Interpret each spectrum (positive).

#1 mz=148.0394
88.9527:14 92.0497:13[C6H6N+ loss of C2O2] 95.0439:2 97.0080:2 106.9631:2 114.0475:2 120.0444:41[C7H6NO+ loss of CO] 120.0809:3 130.0286:3 130.0653:9 148.0394:100[precursor]
Ion C8H6NO2+, likely [M+H]+ of C8H5NO2; structure open. tR 7.3 min.
Chance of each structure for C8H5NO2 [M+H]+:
- 38% Isatin, O=C1C(O)=Nc2ccccc21
- 62% something else

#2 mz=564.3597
87.0442:13[C4H7O2+] 89.0599:100[C4H9O2+ from *CCOCCO] 131.0702:2[C6H11O3+] 133.0861:65[C6H13O3+ from *CCOCCOCCO] 177.1125:19[C8H17O4+ from *CCOCCOCCOCCO] 547.3364:8[C24H51O13+ loss of NH3]
[M+NH4]+, C24H50O13, OCCOCCOCCOCCOCCOCCOCCOCCOCCOCCOCCOCCO, dodecaethylene glycol [level 2]. tR 7.4 min.

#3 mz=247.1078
130.0653:23[C9H8N+ indolylmethyl (quinolinium)] 132.0807:10[C9H10N+ from *Cc1c[nH]c2ccccc12] 144.0811:2[C10H10N+ loss of C3H5NO3] 146.0601:21[C9H8NO+ loss of C4H7NO2] 159.0919:83[C10H11N2+ tryptophan immonium] 170.0602:9[C11H8NO+ loss of C2H7NO2] 183.0928:2[C12H11N2+ loss of CH2O2 + H2O] 187.0866:12[C11H11N2O+ loss of C2H4O2] 188.0708:100[C11H10NO2+ from *C(Cc1c[nH]c2ccccc12)C(=O)O] 201.1023:60[C12H13N2O+ loss of CH2O2] 205.0975:18[C11H13N2O2+ loss of C2H2O] 229.0586:5 229.0967:9[C13H13N2O2+ loss of H2O] 247.1082:2[precursor]
Neutral formula C13H14N2O3 ([M+H]+); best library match N-Acetyltryptophan, SMILES CC(=O)NC(Cc1c[nH]c2ccccc12)C(=O)O. tR 7.3 min.

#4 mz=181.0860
79.0545:6[C6H7+ loss of C4H6O3] 81.0337:94[C5H5O+ loss of C5H8O2] 81.0701:13[C6H9+ loss of C4H4O3] 83.0493:2 91.0543:18[C7H7+ loss of C3H6O3] 93.0336:2 93.0700:9[C7H9+ loss of C3H4O3] 95.0492:5[C6H7O+ loss of C4H6O2] 97.0285:4 99.0441:10[C5H7O2+ loss of C5H6O] 105.0701:7[C8H9+ loss of C2H4O3] 107.0855:42[C8H11+ loss of C2H2O3] 109.0649:56[C7H9O+ loss of C3H4O2] 111.9685:7 115.0539:2 117.0699:4[C9H9+ loss of CH2O2 + H2O] 135.0803:25[C9H11O+ loss of CH2O2] 137.0598:80[C8H9O2+ loss of C2H4O] 140.0679:9 153.0912:4 163.0755:12[C10H11O2+ loss of H2O] 181.0861:100[precursor]
The ion is C10H13O3+. tR 7.2 min.

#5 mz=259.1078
86.0967:3 111.0916:6[C6H11N2+ loss of C8H4O3] 196.1115:3 213.1025:100[C13H13N2O+ loss of CH2O2] 242.1175:4 259.1079:21[precursor]
Ion C14H15N2O3+, likely [M+H]+ of C14H14N2O3; structure open. tR 6.8 min.

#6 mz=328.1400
86.0966:23[C5H12N+] 124.0394:22[C6H6NO2+] 140.0343:28[C6H6NO3+ loss of C9H16O4] 150.0548:9[C8H8NO2+ loss of C7H14O5] 152.1072:19[C9H14NO+ loss of C6H8O6] 164.1066:7[C10H14NO+ loss of C5H8O6] 178.0501:24[C9H8NO3+ loss of C6H14O4] 180.0666:8[C9H10NO3+ loss of C6H12O4] 190.1224:11[C12H16NO+ loss of C3H6O6] 194.1181:9[C11H16NO2+ loss of C4H6O5] 197.0923:29 198.1128:56[C10H16NO3+ loss of C5H6O4] 210.1126:28[C11H16NO3+ loss of C4H6O4] 218.1176:9[C13H16NO2+ loss of C2H6O5] 222.1128:21[C12H16NO3+ loss of C3H6O4] 236.1287:67[C13H18NO3+ loss of C2H4O4] 246.1123:9[C14H16NO3+ loss of CH6O4] 254.1392:11[C13H20NO4+ loss of C2H2O3] 264.1230:32[C14H18NO4+ loss of CH2O2 + H2O] 282.1334:100[C14H20NO5+ loss of CH2O2] 300.1440:26[C14H22NO6+ loss of CO] 328.1369:12[precursor]
Ion C15H22NO7+, likely [M+H]+ of C15H21NO7; structure open. tR 7.4 min.

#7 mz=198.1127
80.0498:2 83.0367:1 84.0447:4[C4H6NO+ loss of C6H10O2] 91.0546:2 96.0446:30[C5H6NO+ loss of C5H10O2] 108.0446:62[C6H6NO+ loss of C4H10O2] 110.0601:4[C6H8NO+ loss of C4H8O2] 142.0501:8[C6H8NO3+ loss of C4H8] 152.1073:65[C9H14NO+ loss of CH2O2] 170.1163:1 174.9854:2 198.1126:100[precursor]
The ion is C10H16NO3+. Class: Carboxylic acids and derivatives. tR 6.9 min.

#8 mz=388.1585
122.0482:2 154.0837:4[C6H13NNaO2+] 210.0737:6[C8H13NNaO4+ loss of C7H14O5] 240.0848:4[C9H15NNaO5+ loss of C6H12O4] 270.0949:12[C10H17NNaO6+ loss of C5H10O3] 274.2609:3 298.0903:36[C11H17NNaO7+ loss of C4H10O2] 316.1010:3[C11H19NNaO8+ loss of C4H8O] 370.1486:14[C15H25NNaO8+ loss of H2O] 388.1580:100[precursor]
Level 4: C15H27NO9 | [M+Na]+. tR 7.2 min.

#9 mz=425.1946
81.0337:5[C5H5O+] 84.0810:11[C5H10N+] 112.0758:100[C6H10NO+] 151.0001:2 183.1488:2 196.0969:3 214.1078:4 215.1385:4 232.1183:9[C10H18NO5+ loss of C10H11NO3] 263.1386:23[C14H19N2O3+ loss of C6H10O5] 305.1491:53[C16H21N2O4+ loss of C4H8O4] 305.1810:3 389.1711:39[C20H25N2O6+ loss of 2 H2O] 407.1839:3
Ion C20H29N2O8+, likely [M+H]+ of C20H28N2O8; structure open. tR 6.8 min.

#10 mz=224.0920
94.0288:3 108.0809:19[C7H10N+ loss of C4H4O4] 109.0650:4[C7H9O+ loss of C4H5NO3] 110.0964:4 113.9637:16 131.9740:7 136.0398:6[C7H6NO2+ loss of C4H8O2] 141.9588:19 150.0917:6[C9H12NO+ loss of C2H2O3] 155.9747:7 156.0292:29[C6H6NO4+ loss of C5H8] 159.9693:22 160.0761:8[C10H10NO+ loss of CH2O2 + H2O] 162.0918:4 168.0293:100[C7H6NO4+ loss of C4H8] 177.9565:4 178.0866:16[C10H12NO2+ loss of CH2O2] 182.0449:22[C8H8NO4+ loss of C3H6] 188.0706:4 200.9726:4 224.0923:29[precursor]
The ion is C11H14NO4+. tR 7.3 min.

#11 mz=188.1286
86.0966:100[C5H12N+ loss of C4H6O3] 132.1020:38[C6H14NO2+ loss of C3H4O] 142.1228:14[C8H16NO+ loss of CH2O2]
Ion C9H18NO3+, likely [M+H]+ of C9H17NO3; structure open. Class: Carboxylic acids and derivatives. tR 6.8 min.
Chance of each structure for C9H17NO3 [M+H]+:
- 22% 4-methyl-2-(propanoylamino)pentanoic acid, CCC(=O)NC(CC(C)C)C(=O)O
- 78% something else

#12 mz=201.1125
81.0702:3 83.0494:29[C5H7O+ loss of C5H10O3] 89.9637:3 101.0599:38[C5H9O2+ loss of C5H8O2] 111.0442:77[C6H7O2+ loss of C4H10O2] 123.0806:3 129.0547:70[C6H9O3+ loss of C4H8O] 130.0863:2 131.0902:7 131.9743:18 141.0911:100[C8H13O2+ loss of C2H4O2] 149.9850:9 150.0085:2 159.9692:10 169.0694:3 177.9560:2 177.9798:4 183.1019:10[C10H15O3+ loss of H2O] 201.1133:15[precursor]
The ion is C10H17O4+. tR 7.0 min.

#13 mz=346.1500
85.0285:9[C4H5O2+] 101.0599:35[C5H9O2+] 138.0912:7[C8H12NO+] 144.0657:62[C6H10NO3+] 157.0867:10[C8H13O3+ loss of C7H11NO5] 164.0710:9[C9H10NO2+ loss of C6H14O6] 166.0868:35[C9H12NO2+ loss of C6H12O6] 167.0702:19[C9H11O3+ loss of C6H13NO5] 172.0973:14[C8H14NO3+ loss of C7H10O5] 182.0814:12[C9H12NO3+ loss of C6H12O5] 184.0972:39[C9H14NO3+ loss of C6H10O5] 200.0920:34[C9H14NO4+ loss of C6H10O4] 210.0758:11[C10H12NO4+ loss of C5H12O4] 222.1136:10[C12H16NO3+ loss of C3H8O5] 228.0865:42[C10H14NO5+ loss of C5H10O3] 238.1442:64[C13H20NO3+ loss of C2H4O5] 246.0995:8 256.1540:100[C13H22NO4+ loss of C2H2O4] 284.1486:29[C14H22NO5+ loss of CH2O3] 300.1445:12[C14H22NO6+ loss of CH2O2] 314.0949:10 328.1401:47[C15H22NO7+ loss of H2O]
The ion is C15H24NO8+. tR 7.5 min.

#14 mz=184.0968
82.0291:2 84.0445:5[C4H6NO+ loss of C5H8O2] 96.0445:6[C5H6NO+ loss of C4H8O2] 101.9498:2 110.0965:10[C7H12N+ loss of C2H2O3] 113.9639:6 114.9671:2 132.9756:2 138.0914:89[C8H12NO+ loss of CH2O2] 142.0499:12[C6H8NO3+ loss of C3H6] 160.9721:3 184.0970:100[precursor]
The ion is C9H14NO3+. tR 7.2 min.

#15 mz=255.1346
97.0650:5[C6H9O+ loss of C6H10N2O3] 130.1228:47[C7H16NO+ loss of C5H3NO3] 141.0660:36[C6H9N2O2+ loss of C6H10O2] 166.1225:7[C10H16NO+ loss of C2H3NO3] 194.1181:2 209.1287:100[C11H17N2O2+ loss of CH2O2] 209.1650:5 227.1762:2 237.1603:15 255.1346:23[precursor]
Ion C12H19N2O4+, likely [M+H]+ of C12H18N2O4; structure open. Class: Carboxylic acids and derivatives. tR 7.0 min.

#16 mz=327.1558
110.0478:12[C5H6N2O+•] 113.0205:1 150.0426:2 151.0497:1 168.0529:8[C7H8N2O3+•] 179.0454:2 179.1178:3[C10H15N2O+ loss of C5H8O5] 181.0608:3[C8H9N2O3+ loss of C7H14O3] 212.0796:6[C9H12N2O4+•] 237.1235:4[C12H17N2O3+ loss of C3H6O3] 249.1243:3[C13H17N2O3+ loss of C2H6O3] 250.1065:2[C13H16NO4+ loss of C2H7NO2] 251.1026:29[C12H15N2O4+ loss of C3H8O2] 263.1384:8[C14H19N2O3+ loss of CH2O2 + H2O] 265.1182:47[C13H17N2O4+ loss of C2H6O2] 277.1181:11[C14H17N2O4+ loss of CH6O2] 281.1497:3[C14H21N2O4+ loss of CH2O2] 283.1299:13[C13H19N2O5+ loss of C2H4O] 291.1339:39[C15H19N2O4+ loss of 2 H2O] 292.1184:3[C15H18NO5+ loss of H2O + NH3] 309.1448:57[C15H21N2O5+ loss of H2O] 327.1555:100[precursor]
Ion C15H23N2O6+, likely [M+H]+ of C15H22N2O6; structure open. tR 6.9 min.

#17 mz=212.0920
84.0445:3 88.9527:9 96.0443:5[C5H6NO+ loss of C5H8O3] 110.0965:6[C7H12N+ loss of C3H2O4] 120.0810:5[C8H10N+ loss of C2H4O4] 138.0914:45[C8H12NO+ loss of C2H2O3] 147.9898:5 148.0757:33[C9H10NO+ loss of CH2O2 + H2O] 166.0864:100[C9H12NO2+ loss of CH2O2] 166.1231:3 184.0969:52[C9H14NO3+ loss of CO] 194.1174:3 212.0915:4[precursor]
The ion is C10H14NO4+. Class: Carboxylic acids and derivatives. tR 7.3 min.

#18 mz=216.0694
87.0268:10[C4H7S+ loss of C5H7NO3] 92.9498:2 105.0370:2 114.0555:11[C5H8NO2+ loss of C4H6OS] 122.0602:34[C7H8NO+ loss of C2H6O2S] 133.0319:100[C5H9O2S+ loss of C4H5NO] 140.0709:4 142.0501:17[C6H8NO3+ loss of C3H6S] 142.1232:7 157.0257:2 168.0665:11[C8H10NO3+ loss of CH4S] 170.0640:9[C8H12NOS+ loss of CH2O2] 188.0737:2 198.0584:2 198.1322:4 216.0694:71[precursor]
The ion is C9H14NO3S+. Class: Carboxylic acids and derivatives. tR 6.8 min.

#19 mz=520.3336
87.0443:9[C4H7O2+] 89.0599:100[C4H9O2+ from *CCOCCO] 131.0701:3[C6H11O3+] 133.0861:59[C6H13O3+ from *CCOCCOCCO] 177.1123:14[C8H17O4+ from *CCOCCOCCOCCO] 449.9471:2 503.3067:13[C22H47O12+ loss of NH3]
Level 2: undecaethylene glycol | C22H46O12 | [M+NH4]+ | OCCOCCOCCOCCOCCOCCOCCOCCOCCOCCOCCO. Compound class: Organooxygen compounds. tR 7.1 min.

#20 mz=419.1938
82.0656:2 99.0921:3 120.0808:77[C8H10N+] 127.0869:22[C6H11N2O+] 155.0817:11[C7H11N2O2+] 166.0864:57[C9H12NO2+] 177.1022:9[C10H13N2O+] 197.0921:100[C9H13N2O3+] 223.1081:25[C11H15N2O3+ loss of C9H12N2O3] 254.1135:14[C11H16N3O4+ loss of C9H11NO2]
Ion C20H27N4O6+, likely [M+H]+ of C20H26N4O6; structure open. tR 7.4 min.

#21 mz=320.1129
91.0543:7[C7H7+] 121.0648:6[C8H9O+ loss of C8H9NO5] 146.0603:7[C9H8NO+ loss of C7H10O5] 156.0810:3 158.1175:4 182.0600:3 184.0758:100[C12H10NO+ loss of C4H8O5] 204.1243:3 210.0550:3 216.1024:12[C13H14NO2+ loss of C3H4O4] 227.0582:2 242.0818:7[C14H12NO3+ loss of C2H6O3] 244.0968:12[C14H14NO3+ loss of C2H4O3] 258.1338:2 260.0918:4 274.1075:4 276.1212:8 302.1006:2 320.1132:3[precursor]
Formula C16H17NO6 ([M+H]+), rings plus double bonds: 9. No structure assigned. tR 7.3 min.

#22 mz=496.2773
135.9555:5 183.0764:11[C8H11N2O3+] 183.1494:72[C10H19N2O+] 190.9300:4 266.1143:55[C12H16N3O4+] 351.2032:100[C17H27N4O4+ loss of C6H11NO3] 379.1995:21 391.1221:5 405.2575:5 466.2127:5
Ion C23H38N5O7+, likely [M+H]+ of C23H37N5O7; structure open. Class: Polypeptides. tR 7.2 min.
Chance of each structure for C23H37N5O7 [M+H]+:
- 15% CCC(C)C(NC(=O)C1CCCN1C(=O)CNC(=O)C1CCC(=O)N1)C(=O)NC(C(=O)O)C(C)C (in silico)
- 4% CC(C)CC(NC(=O)C1CCCN1C(=O)CNC(=O)C1CCC(=O)N1)C(=O)NC(C(=O)O)C(C)C (in silico)
- 81% something else

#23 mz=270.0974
98.0601:7[C5H8NO+ loss of C7H8O5] 108.0808:7[C7H10N+ loss of C5H6O6] 109.0649:2 150.0914:2 154.1227:4 156.0292:14[C6H6NO4+ loss of C6H10O2] 160.0758:3 162.0916:2 168.0293:36[C7H6NO4+ loss of C5H10O2] 178.0863:10[C10H12NO2+ loss of C2H4O4] 182.0449:8[C8H8NO4+ loss of C4H8O2] 188.0706:2 206.0814:2 210.1127:3 224.0919:100[C11H14NO4+ loss of CH2O2]
The ion is C12H16NO6+. tR 7.3 min.

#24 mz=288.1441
98.0601:65[C5H8NO+ loss of C8H14O5] 100.0393:7[C4H6NO2+ loss of C9H16O4] 122.0964:7[C8H12N+ loss of C5H10O6] 140.1071:10[C8H14NO+ loss of C5H8O5] 142.1228:58[C8H16NO+ loss of C5H6O5] 150.0915:9[C9H12NO+ loss of C4H10O5] 154.1228:41[C9H16NO+ loss of C4H6O5] 168.1022:11[C9H14NO2+ loss of C4H8O4] 172.1334:9[C9H18NO2+ loss of C4H4O4] 182.1177:17[C10H16NO2+ loss of C3H6O4] 186.1130:5[C9H16NO3+ loss of C4H6O3] 186.1487:11[C10H20NO2+ loss of C3H2O4] 196.0972:9[C10H14NO3+ loss of C3H8O3] 200.1282:100[C10H18NO3+ loss of C3H4O3] 201.1359:9 202.1438:8[C10H20NO3+ loss of C3H2O3] 210.1127:38[C11H16NO3+ loss of C2H6O3] 214.1441:8[C11H20NO3+ loss of C2H2O3] 228.1233:39[C11H18NO4+ loss of C2H4O2] 242.1390:13[C12H20NO4+ loss of CH2O2] 260.1498:7[C12H22NO5+ loss of CO] 270.1337:11[C13H20NO5+ loss of H2O]
The ion is C13H22NO6+. tR 7.2 min.

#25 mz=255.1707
97.0649:11[C6H9O+ loss of C7H14N2O2] 130.1228:83[C7H16NO+ loss of C6H7NO2] 140.1074:5[C8H14NO+ loss of C5H9NO2] 141.0660:39[C6H9N2O2+ loss of C7H14O] 166.1227:16[C10H16NO+ loss of C3H7NO2] 167.0822:2 194.1176:3 209.0930:5 209.1288:100[C11H17N2O2+ loss of C2H6O] 209.1649:9[C12H21N2O+ loss of CH2O2] 227.1035:2 227.1745:2 237.1603:22[C13H21N2O2+ loss of H2O] 255.1706:67[precursor]
The ion is C13H23N2O3+. Class: Carboxylic acids and derivatives. tR 7.0 min.

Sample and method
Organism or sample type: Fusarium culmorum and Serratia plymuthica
Instrument: Q-Exactive
Preparation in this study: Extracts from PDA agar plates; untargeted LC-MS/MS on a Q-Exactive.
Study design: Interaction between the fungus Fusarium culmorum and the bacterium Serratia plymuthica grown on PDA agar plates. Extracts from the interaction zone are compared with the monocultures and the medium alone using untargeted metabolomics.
Run details: medium: PDA agar; treatment: co-culture interaction zone
Data set: Fusarium - Serratia Interaction
